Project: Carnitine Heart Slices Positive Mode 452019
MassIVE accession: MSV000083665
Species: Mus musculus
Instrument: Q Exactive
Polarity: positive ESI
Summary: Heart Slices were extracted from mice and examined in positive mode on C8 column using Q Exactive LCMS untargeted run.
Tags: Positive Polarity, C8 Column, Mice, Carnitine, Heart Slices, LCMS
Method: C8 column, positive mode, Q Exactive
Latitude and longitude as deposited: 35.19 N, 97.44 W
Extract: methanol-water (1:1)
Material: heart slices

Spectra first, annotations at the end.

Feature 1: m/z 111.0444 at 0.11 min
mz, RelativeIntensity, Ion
53.039, 10, C4H5+
55.019, 22, C3H3O+
55.055, 45, C4H7+
65.039, 14, C5H5+
67.055, 100, C5H7+
68.050, 5, 
68.058, 7, 
69.034, 65, C4H5O+
69.071, 38, 
70.029, 5, 
71.050, 12, 
79.055, 12, 
81.034, 11, C5H5O+
81.070, 31, 
82.066, 5, 
82.074, 4, 
83.050, 30, C5H7O+
83.061, 4, 
83.086, 4, 
84.045, 9, 
84.081, 5, 
91.055, 14, 
93.034, 8, C6H5O+
93.070, 21, 
94.029, 6, 
95.049, 13, 
95.086, 5, 
109.065, 9, 
109.101, 31, 
111.044, 36, C6H7O2+ (precursor)
Feature 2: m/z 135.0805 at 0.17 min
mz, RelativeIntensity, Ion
53.039, 12, C4H5+
55.019, 7, C3H3O+
65.039, 6, C5H5+
67.055, 34, C5H7+
69.070, 5, C5H9+
79.055, 100, C6H7+
80.058, 4, 
81.034, 4, C5H5O+
81.070, 44, C6H9+
91.055, 99, C7H7+
93.070, 58, C7H9+
95.049, 16, C6H7O+
95.086, 23, 
105.070, 28, C8H9+
106.065, 5, 
107.050, 41, C7H7O+
107.086, 45, C8H11+
109.065, 18, C7H9O+
109.101, 4, 
117.070, 5, C9H9+
118.065, 4, 
119.049, 6, 
119.085, 5, 
133.064, 6, 
133.101, 6, 
135.080, 21, C9H11O+ (precursor)
Feature 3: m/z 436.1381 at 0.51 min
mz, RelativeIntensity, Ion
58.996, 13, C2H3S+
70.066, 29, C4H8N+
76.022, 98, C2H6NS+
81.034, 18, C5H5O+
83.050, 71, C5H7O+
84.045, 68, C4H6NO+
84.081, 33, C5H10N+
86.097, 37, C5H12N+
104.107, 32, C5H14NO+
110.071, 20, C5H8N3+
111.044, 92, C6H7O2+
112.050, 16, 
116.017, 33, C4H6NOS+
120.081, 46, C8H10N+
126.022, 21, C2H8NO3S+
130.050, 36, C5H8NO3+
132.077, 26, C4H10N3O2+
132.102, 14, C6H14NO2+
136.062, 17, C4H10NO4+
137.046, 100, C4H9O5+
144.012, 18, C5H6NO2S+
162.022, 78, 
166.086, 28, C9H12NO2+
168.047, 22, 
169.986, 34, 
174.886, 31, 
179.048, 78, 
181.979, 16, 
184.073, 18, 
185.960, 65, 
271.074, 53, 
289.085, 46, C11H17N2O5S+
307.096, 15, C11H19N2O6S+
343.094, 22, 
400.118, 12, C16H22N3O7S+
418.127, 32, C16H24N3O8S+
Feature 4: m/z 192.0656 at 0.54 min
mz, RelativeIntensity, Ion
56.965, 6, 
58.066, 13, 
67.055, 7, C5H7+
70.066, 8, 
79.055, 8, C6H7+
81.034, 7, C5H5O+
81.070, 6, 
84.081, 16, 
86.006, 9, 
86.060, 9, 
91.055, 11, C7H7+
94.066, 30, C6H8N+
99.008, 14, C4H3O3+
100.076, 11, 
104.050, 16, C7H6N+
105.070, 9, C8H9+
105.963, 20, 
107.049, 9, C7H7O+
107.960, 17, 
118.065, 9, C8H8N+
118.086, 7, 
120.081, 9, C8H10N+
132.011, 7, 
132.044, 18, C8H6NO+
132.066, 8, 
135.044, 26, C8H7O2+
146.060, 100, C9H8NO+
146.080, 15, 
146.096, 7, 
147.064, 11, 
149.952, 9, 
150.055, 23, C8H8NO2+
170.914, 35, 
174.055, 31, C10H8NO2+
188.925, 22, 
192.065, 14, C10H10NO3+ (precursor)
Feature 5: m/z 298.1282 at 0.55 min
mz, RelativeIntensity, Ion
57.034, 8, C3H5O+
69.034, 9, C4H5O+
69.070, 13, C5H9+
70.066, 23, C4H8N+
72.081, 9, C4H10N+
81.070, 8, C6H9+
84.045, 12, C4H6NO+
84.081, 15, C5H10N+
85.029, 17, C4H5O2+
87.032, 18, 
91.055, 30, C7H7+
103.055, 12, C8H7+
105.070, 10, C8H9+
120.081, 48, C8H10N+
126.022, 9, 
130.050, 8, C5H8NO3+
130.065, 18, C9H8N+
131.058, 14, 
132.081, 31, C9H10N+
136.062, 54, C4H10NO4+
137.046, 8, C4H9O5+
142.086, 8, C7H12NO2+
144.081, 14, C10H10N+
153.041, 26, C4H9O6+
156.081, 19, C11H10N+
166.073, 36, 
198.091, 10, C13H12NO+
202.107, 42, C9H16NO4+
216.102, 16, C13H14NO2+
234.112, 64, C13H16NO3+
235.116, 9, 
252.122, 11, 
262.107, 55, C14H16NO4+
280.117, 100, C14H18NO5+
281.121, 21, 
298.131, 8, C14H20NO6+ (precursor)
Feature 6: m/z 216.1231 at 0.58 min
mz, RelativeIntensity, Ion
60.082, 5, C3H10N+
69.070, 5, C5H9+
70.066, 7, C4H8N+
72.081, 20, C4H10N+
83.050, 4, C5H7O+
84.045, 4, C4H6NO+
84.081, 7, C5H10N+
85.029, 56, C4H5O2+
86.097, 100, C5H12N+
87.100, 5, 
90.055, 4, C3H8NO2+
132.102, 39, C6H14NO2+
155.070, 5, C8H11O3+
159.065, 5, C7H11O4+
170.117, 11, C9H16NO2+
172.133, 4, C9H18NO2+
216.123, 11, C10H18NO4+ (precursor)
Feature 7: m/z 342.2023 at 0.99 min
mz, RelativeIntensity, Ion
60.056, 8, 
67.055, 5, C5H7+
70.066, 17, C4H8N+
71.050, 10, C4H7O+
72.081, 5, C4H10N+
81.034, 7, C5H5O+
81.070, 7, C6H9+
83.061, 12, C4H7N2+
84.045, 6, C4H6NO+
84.081, 13, C5H10N+
85.029, 7, C4H5O2+
86.097, 6, C5H12N+
95.061, 15, C5H7N2+
98.984, 4, 
104.107, 5, C5H14NO+
107.061, 6, C6H7N2+
109.029, 8, C6H5O2+
110.072, 86, C5H8N3+
111.075, 5, 
112.087, 4, C5H10N3+
126.022, 5, 
127.039, 9, C6H7O3+
137.046, 15, C4H9O5+
156.077, 12, C6H10N3O2+
181.980, 8, 
196.867, 11, 
219.149, 22, C13H19N2O+
220.151, 5, 
246.160, 11, C14H20N3O+
264.170, 14, 
292.165, 13, C15H22N3O3+
296.196, 5, 
310.176, 20, C15H24N3O4+
322.991, 5, 
324.191, 5, 
342.202, 100, C16H28N3O5+ (precursor)
Feature 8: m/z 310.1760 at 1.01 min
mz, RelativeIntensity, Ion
60.056, 26, 
67.055, 5, C5H7+
69.071, 5, C5H9+
70.066, 4, C4H8N+
79.055, 2, C6H7+
81.034, 4, C5H5O+
83.061, 10, C4H7N2+
84.045, 3, C4H6NO+
84.081, 3, C5H10N+
85.029, 3, C4H5O2+
93.045, 3, C5H5N2+
93.070, 2, C7H9+
95.050, 2, C6H7O+
95.061, 16, C5H7N2+
107.061, 4, C6H7N2+
110.072, 44, C5H8N3+
111.075, 2, 
113.060, 6, C6H9O2+
121.076, 3, C7H9N2+
126.022, 2, 
131.060, 3, C8H7N2+
137.046, 17, 
156.077, 7, C6H10N3O2+
163.969, 2, 
181.979, 4, 
185.960, 3, 
219.149, 15, C13H19N2O+
220.152, 2, 
246.160, 15, C14H20N3O+
249.158, 3, 
264.170, 29, C14H22N3O2+
265.174, 3, 
266.185, 4, 
274.092, 2, 
292.166, 6, C15H22N3O3+
310.175, 100, C15H24N3O4+ (precursor)
Feature 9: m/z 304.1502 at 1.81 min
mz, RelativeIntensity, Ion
69.034, 13, C4H5O+
70.066, 7, C4H8N+
84.045, 6, C4H6NO+
84.081, 5, C5H10N+
85.029, 4, C4H5O2+
86.097, 5, C5H12N+
90.055, 5, C3H8NO2+
98.060, 12, C5H8NO+
113.060, 100, C6H9O2+
114.063, 5, 
130.050, 4, C5H8NO3+
137.046, 5, C4H9O5+
148.004, 8, 
150.103, 7, C8H12N3+
181.979, 8, 
194.093, 5, C9H12N3O2+
254.114, 17, C11H16N3O4+
272.124, 16, C11H18N3O5+
286.139, 17, 
304.149, 14, C12H22N3O6+ (precursor)
Feature 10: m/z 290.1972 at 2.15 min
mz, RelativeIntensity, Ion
55.019, 8, C3H3O+
55.055, 10, C4H7+
56.050, 7, C3H6N+
60.082, 13, C3H10N+
67.055, 13, C5H7+
69.034, 7, C4H5O+
69.071, 14, C5H9+
70.066, 43, C4H8N+
72.081, 21, C4H10N+
79.055, 15, C6H7+
81.034, 17, C5H5O+
81.070, 12, C6H9+
83.086, 8, C6H11+
84.045, 15, C4H6NO+
84.081, 28, C5H10N+
85.029, 100, C4H5O2+
86.097, 41, C5H12N+
91.055, 13, C7H7+
93.070, 10, C7H9+
95.050, 9, C6H7O+
95.061, 8, 
97.065, 7, C6H9O+
104.107, 12, C5H14NO+
105.070, 9, C8H9+
107.049, 11, C7H7O+
110.072, 14, 
117.070, 8, C9H9+
120.081, 14, C8H10N+
129.102, 12, 
130.050, 6, C5H8NO3+
137.046, 38, C4H9O5+
146.060, 7, C9H8NO+
188.071, 8, 
200.103, 12, 
258.144, 7, 
290.196, 52, C14H28NO5+ (precursor)
Feature 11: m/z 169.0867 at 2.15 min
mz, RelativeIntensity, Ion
55.019, 10, C3H3O+
55.055, 16, C4H7+
56.966, 10, 
57.034, 64, C3H5O+
67.055, 51, C5H7+
72.045, 18, 
79.055, 32, C6H7+
81.034, 17, C5H5O+
81.070, 42, C6H9+
83.050, 13, C5H7O+
84.960, 31, 
85.029, 15, C4H5O2+
89.071, 16, 
91.055, 11, C7H7+
92.050, 15, 
93.058, 19, 
93.070, 23, C7H9+
95.050, 40, C6H7O+
95.086, 56, C7H11+
97.065, 10, C6H9O+
105.070, 20, C8H9+
107.049, 35, C7H7O+
107.086, 13, C8H11+
109.029, 100, C6H5O2+
109.065, 30, C7H9O+
111.044, 12, C6H7O2+
113.060, 15, C6H9O2+
116.966, 11, 
120.081, 10, 
121.084, 38, 
123.081, 68, C8H11O+
124.075, 9, 
125.060, 9, C7H9O2+
128.951, 23, 
139.982, 11, 
151.075, 86, C9H11O2+
Feature 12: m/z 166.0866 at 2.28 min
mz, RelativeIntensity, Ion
79.055, 6, C6H7+
84.960, 45, 
91.055, 6, C7H7+
93.070, 6, C7H9+
103.055, 8, C8H7+
105.070, 6, C8H9+
107.049, 12, C7H7O+
120.081, 100, C8H10N+
121.084, 8, 
166.086, 5, C9H12NO2+ (precursor)
Feature 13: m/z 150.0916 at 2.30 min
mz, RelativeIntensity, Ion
55.019, 27, C3H3O+
56.050, 16, C3H6N+
57.034, 9, C3H5O+
65.039, 14, C5H5+
67.055, 29, C5H7+
79.055, 52, C6H7+
80.050, 13, C5H6N+
81.034, 11, C5H5O+
81.058, 19, 
81.070, 40, C6H9+
91.055, 36, C7H7+
93.070, 36, C7H9+
94.066, 51, C6H8N+
95.050, 33, C6H7O+
95.086, 32, C7H11+
103.055, 22, C8H7+
104.053, 12, 
105.034, 8, C7H5O+
105.070, 94, C8H9+
106.065, 12, C7H8N+
107.049, 25, C7H7O+
107.073, 46, C7H9N+•
107.085, 12, C8H11+
109.065, 71, C7H9O+
117.057, 8, 
120.081, 16, C8H10N+
121.029, 13, 
121.065, 16, C8H9O+
122.060, 15, C7H8NO+
122.097, 100, C8H12N+
123.081, 34, C8H11O+
123.100, 9, 
131.085, 12, 
132.081, 29, C9H10N+
133.065, 27, C9H9O+
150.091, 98, C9H12NO+ (precursor)
Feature 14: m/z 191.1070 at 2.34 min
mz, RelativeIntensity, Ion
55.019, 10, C3H3O+
57.034, 9, C3H5O+
67.055, 10, C5H7+
79.055, 36, C6H7+
81.034, 29, C5H5O+
81.070, 100, C6H9+
82.074, 6, 
91.055, 45, C7H7+
93.070, 16, C7H9+
95.050, 9, C6H7O+
105.070, 44, C8H9+
107.049, 12, C7H7O+
107.086, 7, C8H11+
109.065, 75, C7H9O+
116.966, 7, 
117.070, 26, C9H9+
119.086, 21, C9H11+
121.065, 8, C8H9O+
129.070, 16, C10H9+
131.049, 8, C9H7O+
131.086, 41, C10H11+
133.065, 30, C9H9O+
133.101, 11, C10H13+
135.080, 7, C9H11O+
139.982, 9, 
143.086, 6, C11H11+
145.065, 9, C10H9O+
145.101, 21, C11H13+
147.080, 20, C10H11O+
147.117, 7, C11H15+
149.060, 6, C9H9O2+
149.096, 6, C10H13O+
167.977, 17, 
173.096, 8, C12H13O+
189.091, 6, 
191.107, 32, C12H15O2+ (precursor)
Feature 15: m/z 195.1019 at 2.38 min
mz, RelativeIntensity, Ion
55.019, 14, C3H3O+
55.055, 11, C4H7+
58.066, 9, 
67.055, 28, C5H7+
69.071, 9, C5H9+
79.055, 33, C6H7+
81.034, 100, C5H5O+
81.070, 25, C6H9+
83.050, 8, C5H7O+
83.086, 11, C6H11+
85.065, 16, C5H9O+
91.055, 41, C7H7+
93.070, 35, C7H9+
95.050, 16, C6H7O+
95.086, 12, C7H11+
105.070, 40, C8H9+
107.049, 24, C7H7O+
107.086, 20, C8H11+
109.065, 20, C7H9O+
113.964, 8, 
114.128, 13, 
117.070, 28, C9H9+
119.086, 13, C9H11+
121.065, 34, C8H9O+
123.081, 8, C8H11O+
131.085, 9, C10H11+
133.065, 24, C9H9O+
133.101, 11, C10H13+
135.044, 36, C8H7O2+
135.080, 65, C9H11O+
137.060, 17, C8H9O2+
149.096, 11, C10H13O+
151.075, 16, C9H11O2+
163.075, 21, C10H11O2+
193.122, 10, 
195.101, 8, C11H15O3+ (precursor)
Feature 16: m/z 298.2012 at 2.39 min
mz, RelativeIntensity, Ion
60.081, 9, C3H10N+
67.055, 11, C5H7+
69.071, 5, C5H9+
79.055, 8, C6H7+
81.070, 10, C6H9+
85.029, 100, C4H5O2+
86.097, 4, C5H12N+
91.055, 5, C7H7+
93.070, 5, C7H9+
104.107, 6, C5H14NO+
109.065, 4, C7H9O+
109.101, 19, C8H13+
184.073, 4, 
239.127, 10, 
298.201, 42, C16H28NO4+ (precursor)
Feature 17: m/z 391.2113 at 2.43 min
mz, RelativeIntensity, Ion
55.019, 29, C3H3O+
57.034, 35, 
67.055, 57, C5H7+
71.050, 39, C4H7O+
79.055, 90, C6H7+
81.034, 40, 
81.070, 75, C6H9+
83.050, 35, C5H7O+
91.055, 100, C7H7+
93.070, 64, C7H9+
95.050, 44, C6H7O+
95.086, 26, C7H11+
97.065, 26, C6H9O+
105.070, 80, C8H9+
107.049, 72, C7H7O+
107.086, 33, C8H11+
109.065, 79, C7H9O+
110.071, 26, 
117.070, 53, C9H9+
119.086, 42, C9H11+
121.065, 28, C8H9O+
129.070, 52, C10H9+
131.086, 50, C10H11+
133.065, 32, C9H9O+
135.080, 26, C9H11O+
137.046, 44, 
143.086, 30, C11H11+
145.065, 29, C10H9O+
147.080, 32, C10H11O+
149.023, 81, 
155.085, 29, C12H11+
159.081, 28, C11H11O+
161.096, 28, C11H13O+
373.201, 30, 
389.194, 30, 
391.212, 84, C22H31O6+ (precursor)
Feature 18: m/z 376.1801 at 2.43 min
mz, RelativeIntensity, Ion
55.019, 33, C3H3O+
55.055, 30, C4H7+
57.034, 35, C3H5O+
67.055, 73, C5H7+
69.070, 34, C5H9+
71.050, 35, C4H7O+
79.055, 97, C6H7+
81.034, 35, C5H5O+
81.070, 78, C6H9+
85.029, 32, C4H5O2+
91.055, 100, C7H7+
93.070, 75, C7H9+
95.050, 40, C6H7O+
95.086, 41, C7H11+
97.065, 30, C6H9O+
104.107, 28, C5H14NO+
105.070, 77, C8H9+
107.049, 58, C7H7O+
107.086, 34, C8H11+
109.065, 59, C7H9O+
117.070, 58, C9H9+
119.086, 43, C9H11+
129.070, 50, C10H9+
131.086, 58, C10H11+
133.065, 28, C9H9O+
137.046, 55, C4H9O5+
143.085, 33, C11H11+
145.101, 35, C11H13+
147.080, 27, C10H11O+
149.096, 29, C10H13O+
152.038, 30, C4H10NO3S+
155.085, 26, C12H11+
180.033, 60, C5H10NO4S+
184.073, 27, 
357.205, 34, 
376.180, 64, C17H30NO6S+ (precursor)

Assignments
1 (111.0444): The ion is C6H7O2+. Confidence 0.99.
2 (135.0805): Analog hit: Perillaldehyde | C=C(C)C1CC=C(C=O)CC1 | [M+H]+ | delta -16.0313 | -CH4. Likely C9H10O, observed as [M+H]+. The link is tentative.
3 (436.1381): Likely formula C16H25N3O9S ([M+H]+, ion C16H26N3O9S+).
4 (192.0656): The ion is C10H10NO3+. Confidence 0.99.
Possible structures for C10H9NO3 [M+H]+ (probability): (2-oxo-2,3-dihydro-1H-indol-3-yl)acetic acid, O=C(O)CC1C(O)=Nc2ccccc21 (0.07) | 5-hydroxyindole-3-acetic acid, O=C(O)Cc1c[nH]c2ccc(O)cc12 (0.04) | not listed (0.89)
5 (298.1282): Likely formula C14H19NO6 ([M+H]+, ion C14H20NO6+). Class: Carboxylic acids and derivatives.
Possible structures for C14H19NO6 [M+H]+ (probability): O=C(O)C(Cc1ccccc1)NCC(=O)C(O)C(O)CO (0.17) | O=C(O)C(Cc1ccccc1)NCC1(O)OCC(O)C1O (0.14) | not listed (0.69)
6 (216.1231): The ion is C10H18NO4+. Class: Carboxylic acids and derivatives.
7 (342.2023): Level 4: C16H27N3O5 | [M+H]+.
8 (310.1760): Best ion formula, uncertain: C15H24N3O4+. Confidence 0.72.
9 (304.1502): Ion C12H22N3O6+; neutral C12H21N3O6, RDBE 4; structure open.
10 (290.1972): Level 3: CAR 7:0;O | C14H27NO5 | [M+H]+.
11 (169.0867): The ion is C9H13O3+. Confidence 0.92.
12 (166.0866): Likely formula C9H11NO2 ([M+H]+, ion C9H12NO2+).
Possible structures for C9H11NO2 [M+H]+ (probability): Phenylalanine, NC(Cc1ccccc1)C(=O)O (0.41) | not listed (0.59)
13 (150.0916): The ion is C9H12NO+. Confidence 1.00.
14 (191.1070): The ion is C12H15O2+.
Possible structures for C12H14O2 [M+H]+ (probability): Ligustilide, CCCC=C1OC(=O)C2=C1CCC=C2 (0.19) | not listed (0.81)
15 (195.1019): The ion is C11H15O3+. Confidence 0.92.
16 (298.2012): Level 3: CAR 9:2 | C16H27NO4 | [M+H]+.
17 (391.2113): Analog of 2(3H)-Furanone, 5-[4-[1-(acetyloxy)-4-oxo-5-[(2Z)-2-penten-1-yl]-2-cyclopenten-1-yl]butyl]dihydro- (CCC=CCC1C(=O)C=CC1(CCCCC1CCC(=O)O1)OC(C)=O); mass difference +42.0106, +C2H2O. So [M+H]+ of C22H30O6. Treat the relationship as a lead only.
18 (376.1801): Formula only (level 4): C17H29NO6S, [M+H]+.
